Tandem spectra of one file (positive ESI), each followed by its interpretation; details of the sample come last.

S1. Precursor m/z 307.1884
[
151.076:999 = C9H11O2+
307.189:529 = C18H27O4+ (precursor)
207.139:363 = C13H19O2+
240.196:343
289.179:293 = C18H25O3+
189.128:229 = C13H17O+
116.070:214
109.065:213 = C7H9O+
104.071:206
289.143:179
145.101:177 = C11H13+
133.101:165 = C10H13+
93.070:160 = C7H9+
105.070:103 = C8H9+
172.133:103
159.117:102 = C12H15+
271.169:98 = C18H23O2+
123.080:96 = C8H11O+
]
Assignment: Composition C18H27O4+; not identified further. tR 7.0 min.

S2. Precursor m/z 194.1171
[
194.118:999 = C11H16NO2+ (precursor)
135.044:564 = C8H7O2+
136.047:51
107.049:48 = C7H7O+
121.101:13
]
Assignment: Composition C11H16NO2+; not identified further. tR 7.0 min.

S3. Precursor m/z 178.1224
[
178.123:999 = C11H16NO+ (precursor)
119.049:474 = C8H7O+
91.054:160 = C7H7+
120.053:61
92.058:13
88.022:11
]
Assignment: Composition C11H16NO+; not identified further. tR 7.0 min.

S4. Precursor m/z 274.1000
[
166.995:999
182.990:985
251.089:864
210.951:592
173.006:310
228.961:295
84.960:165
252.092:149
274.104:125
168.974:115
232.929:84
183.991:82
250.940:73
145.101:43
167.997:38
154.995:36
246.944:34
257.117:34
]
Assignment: Not annotated. tR 7.0 min.

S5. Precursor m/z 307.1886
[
151.076:999 = C9H11O2+
307.190:484 = C18H27O4+ (precursor)
207.138:467 = C13H19O2+
189.128:301 = C13H17O+
231.139:188 = C15H19O2+
152.079:162
249.149:156 = C15H21O3+
123.080:138 = C8H11O+
289.179:137 = C18H25O3+
109.065:109 = C7H9O+
208.142:86
141.054:69 = C7H9O3+
271.170:68 = C18H23O2+
127.075:65 = C7H11O2+
119.086:65 = C9H11+
145.101:64 = C11H13+
105.070:63 = C8H9+
191.107:62 = C12H15O2+
]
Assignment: Composition C18H27O4+; not identified further. tR 7.1 min.

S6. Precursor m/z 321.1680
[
321.168:999 = C18H25O5+ (precursor)
303.159:251 = C18H23O4+
257.153:142 = C17H21O2+
215.143:117 = C15H19O+
275.164:112 = C17H23O3+
159.117:108 = C12H15+
243.139:106 = C16H19O2+
107.086:105 = C8H11+
157.101:102 = C12H13+
261.149:65 = C16H21O3+
173.096:65 = C12H13O+
133.101:61 = C10H13+
161.096:61 = C11H13O+
285.148:58 = C18H21O3+
171.117:56 = C13H15+
203.106:56 = C13H15O2+
143.086:55 = C11H11+
173.133:54 = C13H17+
]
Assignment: Composition C18H25O5+; not identified further. tR 7.1 min.

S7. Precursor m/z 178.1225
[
178.123:999 = C11H16NO+ (precursor)
119.049:488 = C8H7O+
91.054:146 = C7H7+
120.053:52
92.058:14
88.022:13
128.951:12
]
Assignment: Composition C11H16NO+; not identified further. tR 7.1 min.

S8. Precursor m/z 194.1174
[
194.118:999 = C11H16NO2+ (precursor)
135.044:572 = C8H7O2+
136.048:67
107.049:41 = C7H7O+
135.117:13
]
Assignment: Composition C11H16NO2+; not identified further. tR 7.1 min.

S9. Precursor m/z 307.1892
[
151.075:999 = C9H11O2+
307.189:458 = C18H27O4+ (precursor)
207.138:407 = C13H19O2+
189.128:306 = C13H17O+
289.179:289 = C18H25O3+
109.065:158 = C7H9O+
123.081:157 = C8H11O+
116.071:135
133.101:132 = C10H13+
187.112:130 = C13H15O+
231.139:129 = C15H19O2+
271.169:121 = C18H23O2+
184.134:118
247.170:115 = C16H23O2+
173.132:115 = C13H17+
233.116:109 = C14H17O3+
145.101:107 = C11H13+
289.146:104
]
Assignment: Composition C18H27O4+; not identified further. tR 7.2 min.

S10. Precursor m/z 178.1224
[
178.123:999 = C11H16NO+ (precursor)
119.049:511 = C8H7O+
91.054:160 = C7H7+
120.052:46
88.022:12
133.101:12
]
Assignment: Composition C11H16NO+; not identified further. tR 7.2 min.

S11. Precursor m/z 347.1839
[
347.184:999 = C20H27O5+ (precursor)
329.175:363 = C20H25O4+
255.113:182
283.168:169 = C19H23O2+
255.138:158 = C17H19O2+
329.139:113
255.174:108 = C18H23O+
311.164:98 = C20H23O3+
107.086:96 = C8H11+
285.150:89 = C18H21O3+
133.101:89 = C10H13+
301.178:88 = C19H25O3+
121.101:87 = C9H13+
330.176:87
159.117:87 = C12H15+
109.065:80 = C7H9O+
171.117:73 = C13H15+
243.139:73 = C16H19O2+
]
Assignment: Composition C20H27O5+; not identified further. tR 7.2 min.

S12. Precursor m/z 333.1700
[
333.168:999 = C19H25O5+ (precursor)
315.159:265 = C19H23O4+
289.180:263 = C18H25O3+
257.128:252
315.196:206
287.163:201 = C18H23O3+
199.112:194 = C14H15O+
109.101:193 = C8H13+
227.143:188 = C16H19O+
119.085:129 = C9H11+
107.086:115 = C8H11+
95.086:115 = C7H11+
105.070:111 = C8H9+
241.122:98 = C16H17O2+
185.133:93 = C14H17+
161.096:91 = C11H13O+
269.154:88 = C18H21O2+
213.128:82 = C15H17O+
]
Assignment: Composition C19H25O5+; not identified further. tR 7.3 min.

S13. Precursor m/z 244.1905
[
226.180:999 = C13H24NO2+
180.175:305 = C12H22N+
227.184:220
163.148:147 = C12H19+
95.086:94 = C7H11+
83.086:91 = C6H11+
81.070:82 = C6H9+
107.086:79 = C8H11+
181.178:61
121.101:61 = C9H13+
181.159:61 = C12H21O+
97.101:59 = C7H13+
208.170:56 = C13H22NO+
198.185:52 = C12H24NO+
173.133:50 = C13H17+
93.070:45 = C7H9+
111.081:42 = C7H11O+
226.217:34
]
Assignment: Ion C13H26NO3+, likely [M+H]+ of C13H25NO3; structure open. Class: Fatty Acyls. tR 7.3 min.
Possible structures for C13H25NO3 [M+H]+ (probability): 13-amino-13-oxotridecanoic acid, NC(=O)CCCCCCCCCCCC(=O)O (in silico), p=21% | not listed, p=79%

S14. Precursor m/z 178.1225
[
178.123:999 = C11H16NO+ (precursor)
119.049:470 = C8H7O+
91.054:152 = C7H7+
120.053:49
133.101:12
88.022:11
92.058:10
]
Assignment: Composition C11H16NO+; not identified further. tR 7.3 min.

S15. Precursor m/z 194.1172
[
194.118:999 = C11H16NO2+ (precursor)
135.044:562 = C8H7O2+
136.047:71
107.049:46 = C7H7O+
]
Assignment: Composition C11H16NO2+; not identified further. tR 7.3 min.

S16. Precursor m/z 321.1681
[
321.168:999 = C18H25O5+ (precursor)
305.138:297 = C17H21O5+
257.153:234 = C17H21O2+
303.158:222 = C18H23O4+
215.143:115 = C15H19O+
197.133:115 = C15H17+
157.102:107 = C12H13+
305.172:105
145.101:104 = C11H13+
303.194:103
121.102:97 = C9H13+
187.112:91 = C13H15O+
133.101:90 = C10H13+
175.112:89 = C12H15O+
135.080:85 = C9H11O+
173.132:83 = C13H17+
275.164:76 = C17H23O3+
159.117:73 = C12H15+
]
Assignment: Ion C18H25O5+, likely [M+H]+ of C18H24O5; structure open. tR 7.4 min.

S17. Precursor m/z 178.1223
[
178.123:999 = C11H16NO+ (precursor)
119.049:496 = C8H7O+
91.054:160 = C7H7+
120.053:55
121.065:18
133.101:13
128.951:11
88.022:11
]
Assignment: Composition C11H16NO+; not identified further. tR 7.4 min.

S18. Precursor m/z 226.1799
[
226.180:999 = C13H24NO2+ (precursor)
180.175:661 = C12H22N+
163.148:325 = C12H19+
81.070:272 = C6H9+
83.086:247 = C6H11+
95.086:223 = C7H11+
90.977:212
107.086:171 = C8H11+
121.101:171 = C9H13+
97.101:142 = C7H13+
208.170:114 = C13H22NO+
181.178:113
181.159:103 = C12H21O+
93.070:101 = C7H9+
198.185:100
173.133:92 = C13H17+
111.080:79 = C7H11O+
124.112:78 = C8H14N+
]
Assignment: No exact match. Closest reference: Brassylic acid, O=C(O)CCCCCCCCCCCC(=O)O ([M+H-H2O]+ 227.1642), shifted by -0.9840 (+HN -O). 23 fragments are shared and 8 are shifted. Ion formula C13H24NO2+. The link is tentative. tR 7.4 min.

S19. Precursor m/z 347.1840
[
347.184:999 = C20H27O5+ (precursor)
283.169:183 = C19H23O2+
329.174:167 = C20H25O4+
95.086:99 = C7H11+
301.179:93 = C19H25O3+
131.086:92 = C10H11+
269.154:85 = C18H21O2+
109.101:85 = C8H13+
311.163:82 = C20H23O3+
157.101:78 = C12H13+
331.154:78 = C19H23O5+
173.133:65 = C13H17+
107.086:60 = C8H11+
217.122:59 = C14H17O2+
199.111:58 = C14H15O+
255.173:56 = C18H23O+
255.141:54
145.101:53 = C11H13+
]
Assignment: Composition C20H27O5+; not identified further. tR 7.4 min.

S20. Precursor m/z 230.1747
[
198.149:999 = C11H20NO2+
135.117:340 = C10H15+
153.128:236 = C10H17O+
199.152:162
152.144:139 = C10H18N+
104.062:84
107.086:72 = C8H11+
170.154:71 = C10H20NO+
163.112:64 = C11H15O+
97.065:61 = C6H9O+
93.070:60 = C7H9+
180.138:54 = C11H18NO+
95.086:52 = C7H11+
145.101:42 = C11H13+
121.101:40 = C9H13+
81.070:37
136.120:37
154.131:35
]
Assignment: Ion C12H24NO3+, likely [M+H]+ of C12H23NO3; structure open. Class: Fatty Acyls. tR 7.5 min.

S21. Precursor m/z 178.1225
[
178.123:999 = C11H16NO+ (precursor)
119.049:480 = C8H7O+
91.054:170 = C7H7+
120.053:49
121.065:35 = C8H9O+
92.058:17
88.022:13
128.951:12
133.101:12
]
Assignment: Composition C11H16NO+; not identified further. tR 7.5 min.

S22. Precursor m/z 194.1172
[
194.118:999 = C11H16NO2+ (precursor)
135.044:532 = C8H7O2+
136.047:71
107.049:47 = C7H7O+
149.096:16
]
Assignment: Composition C11H16NO2+; not identified further. tR 7.5 min.

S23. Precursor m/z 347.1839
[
347.184:999 = C20H27O5+ (precursor)
109.101:168 = C8H13+
283.170:165 = C19H23O2+
301.179:155 = C19H25O3+
329.172:120
173.117:97 = C9H17O3+
107.086:93 = C8H11+
95.086:84 = C7H11+
311.163:81 = C20H23O3+
81.070:81 = C6H9+
201.128:70 = C14H17O+
157.102:68
147.081:67 = C10H11O+
171.116:66 = C13H15+
302.181:64
119.086:64 = C9H11+
121.101:61 = C9H13+
155.107:60 = C9H15O2+
]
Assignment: Composition C20H27O5+; not identified further. tR 7.5 min.

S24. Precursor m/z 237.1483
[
237.149:999 = C14H21O3+ (precursor)
123.080:375 = C8H11O+
125.097:186 = C8H13O+
177.128:149 = C12H17O+
213.923:144
145.101:144 = C11H13+
219.138:99 = C14H19O2+
113.060:89 = C6H9O2+
124.088:87
196.962:78
107.085:72 = C8H11+
205.123:71 = C13H17O2+
149.133:67 = C11H17+
135.117:66 = C10H15+
95.086:41 = C7H11+
133.101:39 = C10H13+
93.070:36 = C7H9+
219.101:36
]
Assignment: Composition C14H21O3+; not identified further. tR 7.5 min.

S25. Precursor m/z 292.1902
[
292.190:999 = C17H26NO3+ (precursor)
81.070:904 = C6H9+
109.065:427 = C7H9O+
107.086:397 = C8H11+
184.133:269 = C10H18NO2+
79.055:147 = C6H7+
153.091:134 = C9H13O2+
135.081:98 = C9H11O+
152.107:67 = C9H14NO+
82.073:56
275.163:53 = C17H23O3+
159.117:27
167.106:25
247.133:22
233.117:22
110.068:22
93.070:22
108.089:22
]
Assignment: Ion formula probably C17H26NO3+. tR 7.6 min.

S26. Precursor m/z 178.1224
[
178.123:999 = C11H16NO+ (precursor)
119.049:489 = C8H7O+
91.054:153 = C7H7+
120.053:52
92.058:15
133.101:13
88.022:12
128.951:12
]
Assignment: Composition C11H16NO+; not identified further. tR 7.6 min.

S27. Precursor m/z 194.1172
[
194.118:999 = C11H16NO2+ (precursor)
135.044:587 = C8H7O2+
136.048:73
107.049:47 = C7H7O+
149.096:25 = C10H13O+
177.091:13
]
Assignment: Composition C11H16NO2+; not identified further. tR 7.7 min.

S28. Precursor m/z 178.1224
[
178.123:999 = C11H16NO+ (precursor)
119.049:496 = C8H7O+
91.054:158 = C7H7+
120.053:54
133.101:14
161.097:12
128.951:10
107.086:10
]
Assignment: Composition C11H16NO+; not identified further. tR 7.7 min.

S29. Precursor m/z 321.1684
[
321.168:999 = C18H25O5+ (precursor)
303.158:157 = C18H23O4+
275.164:128 = C17H23O3+
119.086:70 = C9H11+
257.153:69 = C17H21O2+
147.117:68 = C11H15+
305.173:67
285.148:65 = C18H21O3+
303.192:61
107.086:61 = C8H11+
145.101:57 = C11H13+
163.112:57 = C11H15O+
287.163:51
161.096:51 = C11H13O+
167.093:50
259.171:50 = C17H23O2+
149.096:49 = C10H13O+
137.096:49 = C9H13O+
]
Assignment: Ion C18H25O5+, likely [M+H]+ of C18H24O5; structure open. tR 7.7 min.

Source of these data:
Source given for the study: environmental samples
MS platform: Q Exactive
Preparation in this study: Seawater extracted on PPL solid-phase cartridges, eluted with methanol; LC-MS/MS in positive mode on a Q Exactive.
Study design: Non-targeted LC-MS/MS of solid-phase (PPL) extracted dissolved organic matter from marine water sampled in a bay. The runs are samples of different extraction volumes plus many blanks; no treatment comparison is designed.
Extract: PPL solid-phase extraction
Method: positive mode
Material: seawater dissolved organic matter
Project: Marine DOM Hawaii K-Bay Survey
Tags: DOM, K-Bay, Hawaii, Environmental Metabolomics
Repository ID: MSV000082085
